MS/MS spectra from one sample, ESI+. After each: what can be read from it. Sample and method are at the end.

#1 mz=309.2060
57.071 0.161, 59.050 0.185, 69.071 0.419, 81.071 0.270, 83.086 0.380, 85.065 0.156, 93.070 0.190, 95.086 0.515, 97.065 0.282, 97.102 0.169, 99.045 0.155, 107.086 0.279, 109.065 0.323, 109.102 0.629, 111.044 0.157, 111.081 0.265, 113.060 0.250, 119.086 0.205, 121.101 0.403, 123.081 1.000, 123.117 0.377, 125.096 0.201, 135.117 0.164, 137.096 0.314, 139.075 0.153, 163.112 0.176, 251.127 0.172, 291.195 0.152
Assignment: The ion is C18H29O4+. Estimated probability 0.99. Eluted at 859 s.
Assigned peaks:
  291.195 C18H27O3+ (H2O lost)
  163.112 C11H15O+ (C7H14O3 lost)
  139.075 C8H11O2+ (C10H18O2 lost)
  119.086 C9H11+ (C9H18O4 lost)
  113.060 C6H9O2+ (C12H20O2 lost)
  111.081 C7H11O+ (C11H18O3 lost)
  111.044 C6H7O2+ (C12H22O2 lost)
  109.102 C8H13+
  109.065 C7H9O+
  107.086 C8H11+
  99.045 C5H7O2+
  97.102 C7H13+
  97.065 C6H9O+
  95.086 C7H11+
  93.070 C7H9+
  85.065 C5H9O+
  83.086 C6H11+
  81.071 C6H9+
  69.071 C5H9+
  59.050 C3H7O+
  57.071 C4H9+

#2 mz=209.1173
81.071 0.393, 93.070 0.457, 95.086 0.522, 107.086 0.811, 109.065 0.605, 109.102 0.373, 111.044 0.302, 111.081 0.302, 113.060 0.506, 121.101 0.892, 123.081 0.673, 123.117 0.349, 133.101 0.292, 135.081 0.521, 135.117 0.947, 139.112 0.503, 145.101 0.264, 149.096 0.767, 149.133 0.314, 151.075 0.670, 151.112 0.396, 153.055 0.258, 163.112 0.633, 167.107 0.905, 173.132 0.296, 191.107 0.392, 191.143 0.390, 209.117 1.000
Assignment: The ion is C12H17O3+. Estimated probability 1.00. Eluted at 859 s.
Assigned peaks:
  209.117 C12H17O3+ (precursor)
  191.107 C12H15O2+ (H2O lost)
  167.107 C10H15O2+ (C2H2O lost)
  163.112 C11H15O+ (CH2O2 lost)
  153.055 C8H9O3+ (C4H8 lost)
  151.112 C10H15O+ (C2H2O2 lost)
  151.075 C9H11O2+ (C3H6O lost)
  149.096 C10H13O+ (C2H4O2 lost)
  145.101 C11H13+ (CH2O2 + H2O lost)
  139.112 C9H15O+ (C3H2O2 lost)
  135.081 C9H11O+ (C3H6O2 lost)
  113.060 C6H9O2+ (C6H8O lost)
  111.081 C7H11O+ (C5H6O2 lost)
  111.044 C6H7O2+ (C6H10O lost)
  109.102 C8H13+ (C4H4O3 lost)
  109.065 C7H9O+ (C5H8O2 lost)
  107.086 C8H11+ (C4H6O3 lost)
  95.086 C7H11+ (C5H6O3 lost)
  93.070 C7H9+ (C5H8O3 lost)
  81.071 C6H9+ (C6H8O3 lost)

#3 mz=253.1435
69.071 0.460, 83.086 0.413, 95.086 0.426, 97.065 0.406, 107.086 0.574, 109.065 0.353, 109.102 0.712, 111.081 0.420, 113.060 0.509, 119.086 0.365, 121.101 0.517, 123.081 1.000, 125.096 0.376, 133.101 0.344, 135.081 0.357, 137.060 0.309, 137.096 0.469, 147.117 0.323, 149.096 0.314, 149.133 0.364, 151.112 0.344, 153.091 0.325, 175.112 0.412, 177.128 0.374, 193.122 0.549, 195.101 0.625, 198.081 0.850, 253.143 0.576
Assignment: The ion is C14H21O4+. Estimated probability 0.99. Eluted at 860 s.
Assigned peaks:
  253.143 C14H21O4+ (precursor)
  195.101 C11H15O3+ (C3H6O lost)
  193.122 C12H17O2+ (C2H4O2 lost)
  177.128 C12H17O+ (C2H4O3 lost)
  175.112 C12H15O+ (C2H6O3 lost)
  153.091 C9H13O2+ (C5H8O2 lost)
  151.112 C10H15O+ (C4H6O3 lost)
  149.133 C11H17+ (C3H4O4 lost)
  149.096 C10H13O+ (C4H8O3 lost)
  147.117 C11H15+ (C3H6O4 lost)
  137.060 C8H9O2+ (C6H12O2 lost)
  135.081 C9H11O+ (C5H10O3 lost)
  119.086 C9H11+ (C5H10O4 lost)
  113.060 C6H9O2+ (C8H12O2 lost)
  111.081 C7H11O+ (C7H10O3 lost)
  109.102 C8H13+ (C6H8O4 lost)
  109.065 C7H9O+ (C7H12O3 lost)
  107.086 C8H11+ (C6H10O4 lost)
  97.065 C6H9O+ (C8H12O3 lost)
  95.086 C7H11+ (C7H10O4 lost)
  83.086 C6H11+ (C8H10O4 lost)
  69.071 C5H9+ (C9H12O4 lost)

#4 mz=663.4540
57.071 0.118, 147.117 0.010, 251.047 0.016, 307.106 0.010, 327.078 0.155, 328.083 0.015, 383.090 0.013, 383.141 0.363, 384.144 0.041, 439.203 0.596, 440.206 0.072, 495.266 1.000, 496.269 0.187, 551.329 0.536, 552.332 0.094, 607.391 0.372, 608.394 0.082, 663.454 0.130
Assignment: C42H63O4P, seen as [M+H]+. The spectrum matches Tris(2,4-di-tert-butylphenyl)phosphate, c1(C(C)(C)C)cc(C(C)(C)C)ccc1OP(=O)(Oc1ccc(C(C)(C)C)cc1C(C)(C)C)Oc1ccc(C(C)(C)C)cc1C(C)(C)C (MSI level 2). (Organic acids and derivatives > Organic phosphoric acids and derivatives). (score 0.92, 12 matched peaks). Eluted at 861 s.
Assigned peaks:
  663.454 C42H64O4P+ (precursor)
  607.391 C38H56O4P+ (C4H8 lost)
  551.329 C34H48O4P+ (C8H16 lost)
  495.266 C30H40O4P+ (C12H24 lost)
  439.203 C26H32O4P+
  383.141 C22H24O4P+
  327.078 C18H16O4P+

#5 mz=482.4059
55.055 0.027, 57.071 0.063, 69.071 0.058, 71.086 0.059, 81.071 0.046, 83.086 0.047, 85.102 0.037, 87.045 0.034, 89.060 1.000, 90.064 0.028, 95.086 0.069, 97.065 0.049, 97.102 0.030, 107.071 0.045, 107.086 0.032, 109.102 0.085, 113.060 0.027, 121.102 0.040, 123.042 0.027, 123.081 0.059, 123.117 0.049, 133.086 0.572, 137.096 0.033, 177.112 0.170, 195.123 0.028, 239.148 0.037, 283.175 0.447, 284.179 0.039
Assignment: Ion C25H56NO7+, likely [M+NH4]+ of C25H52O7; structure open. Estimated probability 0.93. Eluted at 862 s.
Assigned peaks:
  283.175 C12H27O7+ (C13H29N lost)
  109.102 C8H13+
  107.071 C4H11O3+
  97.065 C6H9O+
  95.086 C7H11+
  83.086 C6H11+
  81.071 C6H9+
  71.086 C5H11+
  69.071 C5H9+
  57.071 C4H9+
Candidates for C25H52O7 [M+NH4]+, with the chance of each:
  CCCCCCCCCCCCCOCCOCCOCCOCCOCCOCCO, p=15%
  CCCCCCCCCCCC(C)OCCOCCOCCOCCOCCOCCO (in silico), p=5%
  not listed, p=80%

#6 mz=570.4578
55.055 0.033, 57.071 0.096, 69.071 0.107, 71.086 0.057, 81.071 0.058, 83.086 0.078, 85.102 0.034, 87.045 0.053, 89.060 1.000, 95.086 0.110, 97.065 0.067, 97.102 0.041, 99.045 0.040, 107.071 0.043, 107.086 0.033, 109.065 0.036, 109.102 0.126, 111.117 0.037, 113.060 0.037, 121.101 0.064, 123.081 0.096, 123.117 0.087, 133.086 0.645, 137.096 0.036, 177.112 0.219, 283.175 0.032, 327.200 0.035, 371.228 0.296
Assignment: Ion C29H64NO9+, likely [M+NH4]+ of C29H60O9; structure open. Class: Organooxygen compounds. Estimated probability 0.91. Eluted at 862 s.
Assigned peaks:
  371.228 C16H35O9+ (C13H29N lost)
  177.112 C8H17O4+
  109.102 C8H13+
  107.071 C4H11O3+
  99.045 C5H7O2+
  97.102 C7H13+
  97.065 C6H9O+
  95.086 C7H11+
  89.060 C4H9O2+
  87.045 C4H7O2+
  83.086 C6H11+
  81.071 C6H9+
  71.086 C5H11+
  69.071 C5H9+
  57.071 C4H9+
Candidates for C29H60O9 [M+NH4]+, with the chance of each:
  CCCCCCCCCCCCCOCCOCCOCCOCCOCCOCCOCCOCCO, p=30%
  CC(C)CCCCCCCCCCOCCOCCOCCOCCOCCOCCOCCOCCO, p=7%
  not listed, p=63%

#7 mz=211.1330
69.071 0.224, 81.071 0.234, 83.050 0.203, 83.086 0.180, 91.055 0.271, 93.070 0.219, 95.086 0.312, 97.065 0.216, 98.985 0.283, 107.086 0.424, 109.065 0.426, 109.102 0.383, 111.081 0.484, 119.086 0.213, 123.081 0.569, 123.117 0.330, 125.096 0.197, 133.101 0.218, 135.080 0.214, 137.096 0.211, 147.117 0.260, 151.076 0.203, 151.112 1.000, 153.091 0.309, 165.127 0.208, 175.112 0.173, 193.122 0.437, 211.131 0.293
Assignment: Ion C12H19O3+, likely [M+H]+ of C12H18O3; structure open. Estimated probability 0.86. Eluted at 862 s.
Assigned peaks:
  211.131 C12H19O3+ (precursor)
  193.122 C12H17O2+ (H2O lost)
  175.112 C12H15O+ (2 H2O lost)
  165.127 C11H17O+ (CH2O2 lost)
  153.091 C9H13O2+ (C3H6O lost)
  151.112 C10H15O+ (C2H4O2 lost)
  151.076 C9H11O2+ (C3H8O lost)
  147.117 C11H15+ (CH2O2 + H2O lost)
  135.080 C9H11O+ (C3H8O2 lost)
  119.086 C9H11+ (C3H8O3 lost)
  111.081 C7H11O+ (C5H8O2 lost)
  109.102 C8H13+ (C4H6O3 lost)
  109.065 C7H9O+ (C5H10O2 lost)
  107.086 C8H11+ (C4H8O3 lost)
  97.065 C6H9O+ (C6H10O2 lost)
  95.086 C7H11+ (C5H8O3 lost)
  93.070 C7H9+ (C5H10O3 lost)
  91.055 C7H7+ (C5H12O3 lost)
  83.086 C6H11+ (C6H8O3 lost)
  83.050 C5H7O+ (C7H12O2 lost)
  81.071 C6H9+ (C6H10O3 lost)
  69.071 C5H9+ (C7H10O3 lost)

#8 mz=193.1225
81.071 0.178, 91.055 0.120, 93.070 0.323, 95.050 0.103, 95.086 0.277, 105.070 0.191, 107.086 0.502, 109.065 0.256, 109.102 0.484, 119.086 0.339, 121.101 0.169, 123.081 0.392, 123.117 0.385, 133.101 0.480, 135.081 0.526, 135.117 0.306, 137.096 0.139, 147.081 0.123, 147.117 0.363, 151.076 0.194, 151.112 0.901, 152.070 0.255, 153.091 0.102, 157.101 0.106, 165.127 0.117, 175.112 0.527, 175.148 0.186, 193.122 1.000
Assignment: The ion is C12H17O2+. Estimated probability 1.00. Co-elutes with scan 7, which gives this ion as a fragment: possibly formed in the source. Eluted at 864 s.
Assigned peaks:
  193.122 C12H17O2+ (precursor)
  175.112 C12H15O+ (H2O lost)
  165.127 C11H17O+ (CO lost)
  157.101 C12H13+ (2 H2O lost)
  153.091 C9H13O2+ (C3H4 lost)
  151.112 C10H15O+ (C2H2O lost)
  151.076 C9H11O2+ (C3H6 lost)
  147.117 C11H15+ (CH2O2 lost)
  147.081 C10H11O+ (C2H6O lost)
  135.081 C9H11O+ (C3H6O lost)
  119.086 C9H11+ (C3H6O2 lost)
  109.102 C8H13+ (C4H4O2 lost)
  109.065 C7H9O+ (C5H8O lost)
  107.086 C8H11+ (C4H6O2 lost)
  105.070 C8H9+ (C4H8O2 lost)
  95.086 C7H11+ (C5H6O2 lost)
  95.050 C6H7O+ (C6H10O lost)
  93.070 C7H9+ (C5H8O2 lost)
  91.055 C7H7+ (C5H10O2 lost)
  81.071 C6H9+ (C6H8O2 lost)

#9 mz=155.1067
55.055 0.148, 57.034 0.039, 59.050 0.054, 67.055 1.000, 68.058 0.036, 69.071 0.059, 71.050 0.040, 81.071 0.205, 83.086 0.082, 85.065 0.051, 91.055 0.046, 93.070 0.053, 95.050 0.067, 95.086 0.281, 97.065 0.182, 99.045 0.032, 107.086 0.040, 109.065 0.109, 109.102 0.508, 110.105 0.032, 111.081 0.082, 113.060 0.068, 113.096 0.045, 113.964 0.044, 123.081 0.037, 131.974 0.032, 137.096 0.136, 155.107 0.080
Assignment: Ion C9H15O2+, likely [M+H]+ of C9H14O2; structure open. Estimated probability 0.82. Eluted at 865 s.
Assigned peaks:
  155.107 C9H15O2+ (precursor)
  113.096 C7H13O+ (C2H2O lost)
  113.060 C6H9O2+ (C3H6 lost)
  111.081 C7H11O+ (C2H4O lost)
  109.102 C8H13+ (CH2O2 lost)
  109.065 C7H9O+ (C2H6O lost)
  107.086 C8H11+ (CH4O2 lost)
  97.065 C6H9O+ (C3H6O lost)
  95.086 C7H11+ (C2H4O2 lost)
  95.050 C6H7O+ (C3H8O lost)
  93.070 C7H9+ (C2H6O2 lost)
  91.055 C7H7+ (C2H8O2 lost)
  85.065 C5H9O+ (C4H6O lost)
  83.086 C6H11+ (C3H4O2 lost)
  81.071 C6H9+ (C3H6O2 lost)
  69.071 C5H9+ (C4H6O2 lost)
  67.055 C5H7+ (C4H8O2 lost)
  59.050 C3H7O+ (C6H8O lost)
  55.055 C4H7+ (C5H8O2 lost)

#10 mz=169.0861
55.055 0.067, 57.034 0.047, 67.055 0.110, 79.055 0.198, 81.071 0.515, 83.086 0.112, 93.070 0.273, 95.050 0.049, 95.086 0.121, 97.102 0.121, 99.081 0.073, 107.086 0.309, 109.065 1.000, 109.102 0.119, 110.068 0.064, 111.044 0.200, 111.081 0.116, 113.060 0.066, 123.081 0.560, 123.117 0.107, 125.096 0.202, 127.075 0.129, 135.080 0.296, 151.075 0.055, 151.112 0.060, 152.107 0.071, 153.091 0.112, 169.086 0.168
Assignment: The ion is C9H13O3+. Estimated probability 0.99. Eluted at 865 s.
Assigned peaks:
  169.086 C9H13O3+ (precursor)
  151.075 C9H11O2+ (H2O lost)
  127.075 C7H11O2+ (C2H2O lost)
  113.060 C6H9O2+ (C3H4O lost)
  111.081 C7H11O+ (C2H2O2 lost)
  111.044 C6H7O2+ (C3H6O lost)
  109.065 C7H9O+ (C2H4O2 lost)
  107.086 C8H11+ (CH2O3 lost)
  99.081 C6H11O+ (C3H2O2 lost)
  97.102 C7H13+ (C2O3 lost)
  95.086 C7H11+ (C2H2O3 lost)
  95.050 C6H7O+ (C3H6O2 lost)
  93.070 C7H9+ (C2H4O3 lost)
  83.086 C6H11+ (C3H2O3 lost)
  81.071 C6H9+ (C3H4O3 lost)
  79.055 C6H7+ (C3H6O3 lost)
  67.055 C5H7+ (C4H6O3 lost)
  57.034 C3H5O+ (C6H8O2 lost)
  55.055 C4H7+ (C5H6O3 lost)

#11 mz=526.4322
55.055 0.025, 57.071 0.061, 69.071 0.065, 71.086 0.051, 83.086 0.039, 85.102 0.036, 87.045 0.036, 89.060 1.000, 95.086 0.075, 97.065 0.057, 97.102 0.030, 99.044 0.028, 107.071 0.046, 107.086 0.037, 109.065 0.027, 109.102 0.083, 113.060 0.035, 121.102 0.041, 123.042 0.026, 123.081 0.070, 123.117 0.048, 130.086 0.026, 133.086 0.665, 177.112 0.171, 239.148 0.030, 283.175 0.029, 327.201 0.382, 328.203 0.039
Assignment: Ion C27H60NO8+, likely [M+NH4]+ of C27H56O8; structure open. Class: Organooxygen compounds. Estimated probability 0.95. Eluted at 866 s.
Assigned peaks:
  327.201 C14H31O8+ (C13H29N lost)
  109.102 C8H13+
  107.071 C4H11O3+
  97.065 C6H9O+
  95.086 C7H11+
  71.086 C5H11+
  69.071 C5H9+
  57.071 C4H9+
Candidates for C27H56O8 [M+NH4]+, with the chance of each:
  CCCCCCCCCCCCCOCCOCCOCCOCCOCCOCCOCCO, p=19%
  CCCCCCCCCCCC(C)OCCOCCOCCOCCOCCOCCOCCO (in silico), p=10%
  not listed, p=71%

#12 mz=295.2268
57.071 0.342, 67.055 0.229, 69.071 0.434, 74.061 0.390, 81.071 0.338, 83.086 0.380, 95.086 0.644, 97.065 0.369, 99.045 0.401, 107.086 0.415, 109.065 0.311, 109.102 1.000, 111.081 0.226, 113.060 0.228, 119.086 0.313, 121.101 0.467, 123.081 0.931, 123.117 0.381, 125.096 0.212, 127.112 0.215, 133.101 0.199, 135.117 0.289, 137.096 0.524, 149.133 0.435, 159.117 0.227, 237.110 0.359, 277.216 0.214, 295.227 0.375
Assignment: The ion is C18H31O3+. Estimated probability 1.00. Eluted at 866 s.
Assigned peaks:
  295.227 C18H31O3+ (precursor)
  277.216 C18H29O2+ (H2O lost)
  159.117 C12H15+ (C6H16O3 lost)
  149.133 C11H17+ (C7H14O3 lost)
  127.112 C8H15O+ (C10H16O2 lost)
  119.086 C9H11+ (C9H20O3 lost)
  113.060 C6H9O2+ (C12H22O lost)
  111.081 C7H11O+ (C11H20O2 lost)
  109.102 C8H13+ (C10H18O3 lost)
  109.065 C7H9O+ (C11H22O2 lost)
  107.086 C8H11+ (C10H20O3 lost)
  99.045 C5H7O2+ (C13H24O lost)
  97.065 C6H9O+ (C12H22O2 lost)
  95.086 C7H11+
  83.086 C6H11+
  81.071 C6H9+
  69.071 C5H9+
  67.055 C5H7+
  57.071 C4H9+

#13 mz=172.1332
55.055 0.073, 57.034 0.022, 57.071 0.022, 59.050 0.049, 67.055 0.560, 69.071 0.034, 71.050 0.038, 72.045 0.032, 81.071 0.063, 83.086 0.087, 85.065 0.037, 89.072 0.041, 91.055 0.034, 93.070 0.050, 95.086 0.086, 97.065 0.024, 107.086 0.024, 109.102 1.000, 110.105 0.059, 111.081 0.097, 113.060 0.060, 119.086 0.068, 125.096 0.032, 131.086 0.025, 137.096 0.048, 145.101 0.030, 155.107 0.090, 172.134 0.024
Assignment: The ion is C9H18NO2+. Estimated probability 1.00. Eluted at 867 s.
Assigned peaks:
  172.134 C9H18NO2+ (precursor)
  155.107 C9H15O2+ (NH3 lost)
  119.086 C9H11+ (2 H2O + NH3 lost)
  113.060 C6H9O2+ (C3H9N lost)
  111.081 C7H11O+ (C2H7NO lost)
  109.102 C8H13+ (CH5NO2 lost)
  95.086 C7H11+ (C2H7NO2 lost)
  93.070 C7H9+ (C2H9NO2 lost)
  83.086 C6H11+ (C3H7NO2 lost)
  81.071 C6H9+ (C3H9NO2 lost)
  67.055 C5H7+ (C4H11NO2 lost)
  59.050 C3H7O+ (C6H11NO lost)
  55.055 C4H7+ (C5H11NO2 lost)

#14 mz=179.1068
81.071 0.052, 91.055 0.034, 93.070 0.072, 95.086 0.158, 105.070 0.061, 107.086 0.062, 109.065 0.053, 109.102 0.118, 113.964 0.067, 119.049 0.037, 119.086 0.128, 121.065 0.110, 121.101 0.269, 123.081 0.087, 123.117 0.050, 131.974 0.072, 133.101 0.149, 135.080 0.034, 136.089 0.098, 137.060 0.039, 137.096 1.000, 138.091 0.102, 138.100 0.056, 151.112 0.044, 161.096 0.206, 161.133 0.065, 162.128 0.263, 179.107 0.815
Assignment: The ion is C11H15O2+. Class: Organooxygen compounds. Estimated probability 1.00. Eluted at 867 s.
Assigned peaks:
  179.107 C11H15O2+ (precursor)
  161.096 C11H13O+ (H2O lost)
  151.112 C10H15O+ (CO lost)
  121.065 C8H9O+ (C3H6O lost)
  119.086 C9H11+ (C2H4O2 lost)
  109.102 C8H13+ (C3H2O2 lost)
  109.065 C7H9O+ (C4H6O lost)
  107.086 C8H11+ (C3H4O2 lost)
  105.070 C8H9+ (C3H6O2 lost)
  95.086 C7H11+ (C4H4O2 lost)
  93.070 C7H9+ (C4H6O2 lost)
  81.071 C6H9+ (C5H6O2 lost)

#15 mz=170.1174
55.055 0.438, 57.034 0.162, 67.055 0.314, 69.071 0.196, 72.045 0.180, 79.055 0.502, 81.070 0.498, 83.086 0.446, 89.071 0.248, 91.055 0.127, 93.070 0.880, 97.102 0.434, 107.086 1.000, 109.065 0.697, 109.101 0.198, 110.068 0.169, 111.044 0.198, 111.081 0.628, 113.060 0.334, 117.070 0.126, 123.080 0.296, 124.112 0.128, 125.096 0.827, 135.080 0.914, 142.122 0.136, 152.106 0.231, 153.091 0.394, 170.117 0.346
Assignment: The ion is C9H16NO2+. Estimated probability 1.00. Eluted at 868 s.
Assigned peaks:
  170.117 C9H16NO2+ (precursor)
  153.091 C9H13O2+ (NH3 lost)
  142.122 C8H16NO+ (CO lost)
  135.080 C9H11O+ (H2O + NH3 lost)
  124.112 C8H14N+ (CH2O2 lost)
  117.070 C9H9+ (2 H2O + NH3 lost)
  113.060 C6H9O2+ (C3H7N lost)
  111.081 C7H11O+ (C2H5NO lost)
  111.044 C6H7O2+ (C3H9N lost)
  109.101 C8H13+ (CH3NO2 lost)
  109.065 C7H9O+ (C2H7NO lost)
  107.086 C8H11+ (CH5NO2 lost)
  97.102 C7H13+ (C2H3NO2 lost)
  93.070 C7H9+ (C2H7NO2 lost)
  91.055 C7H7+ (C2H9NO2 lost)
  83.086 C6H11+ (C3H5NO2 lost)
  81.070 C6H9+ (C3H7NO2 lost)
  79.055 C6H7+ (C3H9NO2 lost)
  72.045 C3H6NO+ (C6H10O lost)
  69.071 C5H9+ (C4H7NO2 lost)
  67.055 C5H7+ (C4H9NO2 lost)
  57.034 C3H5O+ (C6H11NO lost)
  55.055 C4H7+ (C5H9NO2 lost)

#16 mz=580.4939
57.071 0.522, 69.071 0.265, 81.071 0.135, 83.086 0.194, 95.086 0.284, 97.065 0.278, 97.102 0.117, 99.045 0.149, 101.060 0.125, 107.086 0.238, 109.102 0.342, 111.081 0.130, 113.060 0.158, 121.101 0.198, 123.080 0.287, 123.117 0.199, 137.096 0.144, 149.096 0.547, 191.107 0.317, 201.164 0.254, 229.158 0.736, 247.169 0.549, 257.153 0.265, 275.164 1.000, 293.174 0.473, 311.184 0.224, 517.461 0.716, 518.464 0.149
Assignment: Ion C35H66NO5+, likely [M+NH4]+ of C35H62O5; structure open. Estimated probability 0.88. Eluted at 868 s.
Assigned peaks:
  517.461 C34H61O3+ (CH5NO2 lost)
  293.174 C17H25O4+
  275.164 C17H23O3+
  257.153 C17H21O2+
  247.169 C16H23O2+
  229.158 C16H21O+
  201.164 C15H21+
  191.107 C12H15O2+
  149.096 C10H13O+
  113.060 C6H9O2+
  111.081 C7H11O+
  109.102 C8H13+
  107.086 C8H11+
  101.060 C5H9O2+
  99.045 C5H7O2+
  97.102 C7H13+
  97.065 C6H9O+
  95.086 C7H11+
  83.086 C6H11+
  81.071 C6H9+
  69.071 C5H9+
  57.071 C4H9+

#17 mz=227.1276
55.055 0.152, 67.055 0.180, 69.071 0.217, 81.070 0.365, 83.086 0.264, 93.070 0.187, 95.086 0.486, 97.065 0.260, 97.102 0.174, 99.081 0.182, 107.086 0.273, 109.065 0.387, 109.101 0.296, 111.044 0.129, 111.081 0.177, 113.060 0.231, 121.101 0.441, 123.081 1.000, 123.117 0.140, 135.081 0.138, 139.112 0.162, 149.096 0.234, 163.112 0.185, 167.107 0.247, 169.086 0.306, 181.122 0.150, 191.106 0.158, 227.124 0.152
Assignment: Ion C12H19O4+, likely [M+H]+ of C12H18O4; structure open. Estimated probability 0.74. Eluted at 868 s.
Assigned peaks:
  191.106 C12H15O2+ (2 H2O lost)
  181.122 C11H17O2+ (CH2O2 lost)
  169.086 C9H13O3+ (C3H6O lost)
  167.107 C10H15O2+ (C2H4O2 lost)
  163.112 C11H15O+ (CH2O2 + H2O lost)
  149.096 C10H13O+ (C2H6O3 lost)
  139.112 C9H15O+ (C3H4O3 lost)
  135.081 C9H11O+ (C3H8O3 lost)
  113.060 C6H9O2+ (C6H10O2 lost)
  111.081 C7H11O+ (C5H8O3 lost)
  111.044 C6H7O2+ (C6H12O2 lost)
  109.101 C8H13+ (C4H6O4 lost)
  109.065 C7H9O+ (C5H10O3 lost)
  107.086 C8H11+ (C4H8O4 lost)
  99.081 C6H11O+ (C6H8O3 lost)
  97.102 C7H13+ (C5H6O4 lost)
  97.065 C6H9O+ (C6H10O3 lost)
  95.086 C7H11+ (C5H8O4 lost)
  93.070 C7H9+ (C5H10O4 lost)
  83.086 C6H11+ (C6H8O4 lost)
  81.070 C6H9+ (C6H10O4 lost)
  69.071 C5H9+ (C7H10O4 lost)
  67.055 C5H7+ (C7H12O4 lost)
  55.055 C4H7+ (C8H12O4 lost)

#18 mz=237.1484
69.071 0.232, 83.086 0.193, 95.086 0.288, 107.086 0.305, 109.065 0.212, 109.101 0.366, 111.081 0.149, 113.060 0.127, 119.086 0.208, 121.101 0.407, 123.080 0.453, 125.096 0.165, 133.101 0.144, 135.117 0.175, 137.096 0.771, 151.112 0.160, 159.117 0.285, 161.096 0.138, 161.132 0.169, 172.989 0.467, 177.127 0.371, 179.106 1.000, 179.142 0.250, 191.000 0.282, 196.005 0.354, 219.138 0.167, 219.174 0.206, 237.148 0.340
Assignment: Ion C14H21O3+, likely [M+H]+ of C14H20O3; structure open. Estimated probability 0.92. Eluted at 870 s.
Assigned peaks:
  237.148 C14H21O3+ (precursor)
  219.138 C14H19O2+ (H2O lost)
  179.106 C11H15O2+ (C3H6O lost)
  177.127 C12H17O+ (C2H4O2 lost)
  161.132 C12H17+ (C2H4O3 lost)
  161.096 C11H13O+ (C3H8O2 lost)
  159.117 C12H15+ (C2H6O3 lost)
  151.112 C10H15O+ (C4H6O2 lost)
  119.086 C9H11+ (C5H10O3 lost)
  113.060 C6H9O2+ (C8H12O lost)
  111.081 C7H11O+ (C7H10O2 lost)
  109.101 C8H13+ (C6H8O3 lost)
  109.065 C7H9O+ (C7H12O2 lost)
  107.086 C8H11+ (C6H10O3 lost)
  95.086 C7H11+ (C7H10O3 lost)
  83.086 C6H11+ (C8H10O3 lost)
  69.071 C5H9+ (C9H12O3 lost)

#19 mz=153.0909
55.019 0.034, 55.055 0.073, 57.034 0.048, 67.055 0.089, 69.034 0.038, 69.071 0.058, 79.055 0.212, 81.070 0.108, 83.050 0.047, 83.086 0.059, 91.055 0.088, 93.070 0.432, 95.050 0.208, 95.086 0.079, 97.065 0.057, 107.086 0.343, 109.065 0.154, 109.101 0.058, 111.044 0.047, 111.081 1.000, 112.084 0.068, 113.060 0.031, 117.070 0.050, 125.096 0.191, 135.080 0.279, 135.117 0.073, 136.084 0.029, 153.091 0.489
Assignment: The ion is C9H13O2+. Estimated probability 1.00. Eluted at 871 s.
Assigned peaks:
  153.091 C9H13O2+ (precursor)
  135.080 C9H11O+ (H2O lost)
  117.070 C9H9+ (2 H2O lost)
  111.081 C7H11O+ (C2H2O lost)
  111.044 C6H7O2+ (C3H6 lost)
  109.101 C8H13+ (CO2 lost)
  109.065 C7H9O+ (C2H4O lost)
  107.086 C8H11+ (CH2O2 lost)
  97.065 C6H9O+ (C3H4O lost)
  95.086 C7H11+ (C2H2O2 lost)
  95.050 C6H7O+ (C3H6O lost)
  93.070 C7H9+ (C2H4O2 lost)
  91.055 C7H7+ (C2H6O2 lost)
  83.086 C6H11+ (C3H2O2 lost)
  83.050 C5H7O+ (C4H6O lost)
  81.070 C6H9+ (C3H4O2 lost)
  79.055 C6H7+ (C3H6O2 lost)
  69.071 C5H9+ (C4H4O2 lost)
  67.055 C5H7+ (C4H6O2 lost)
  57.034 C3H5O+ (C6H8O lost)
  55.055 C4H7+ (C5H6O2 lost)

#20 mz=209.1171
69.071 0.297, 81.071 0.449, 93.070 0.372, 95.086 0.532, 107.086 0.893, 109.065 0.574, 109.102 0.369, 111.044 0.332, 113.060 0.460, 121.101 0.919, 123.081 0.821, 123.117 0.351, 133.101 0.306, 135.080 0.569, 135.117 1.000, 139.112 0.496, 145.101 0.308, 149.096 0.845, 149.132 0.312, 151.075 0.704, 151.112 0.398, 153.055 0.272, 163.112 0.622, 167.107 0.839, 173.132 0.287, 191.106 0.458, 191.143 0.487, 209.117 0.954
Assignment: The ion is C12H17O3+. Estimated probability 1.00. Eluted at 871 s.
Assigned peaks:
  209.117 C12H17O3+ (precursor)
  191.106 C12H15O2+ (H2O lost)
  167.107 C10H15O2+ (C2H2O lost)
  163.112 C11H15O+ (CH2O2 lost)
  153.055 C8H9O3+ (C4H8 lost)
  151.112 C10H15O+ (C2H2O2 lost)
  151.075 C9H11O2+ (C3H6O lost)
  149.096 C10H13O+ (C2H4O2 lost)
  145.101 C11H13+ (CH2O2 + H2O lost)
  139.112 C9H15O+ (C3H2O2 lost)
  135.080 C9H11O+ (C3H6O2 lost)
  113.060 C6H9O2+ (C6H8O lost)
  111.044 C6H7O2+ (C6H10O lost)
  109.102 C8H13+ (C4H4O3 lost)
  109.065 C7H9O+ (C5H8O2 lost)
  107.086 C8H11+ (C4H6O3 lost)
  95.086 C7H11+ (C5H6O3 lost)
  93.070 C7H9+ (C5H8O3 lost)
  81.071 C6H9+ (C6H8O3 lost)
  69.071 C5H9+ (C7H8O3 lost)

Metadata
Source given for the study: environmental samples
This injection: extract: PPL solid-phase extraction; method: laboratory 12; material: algae extract
Title: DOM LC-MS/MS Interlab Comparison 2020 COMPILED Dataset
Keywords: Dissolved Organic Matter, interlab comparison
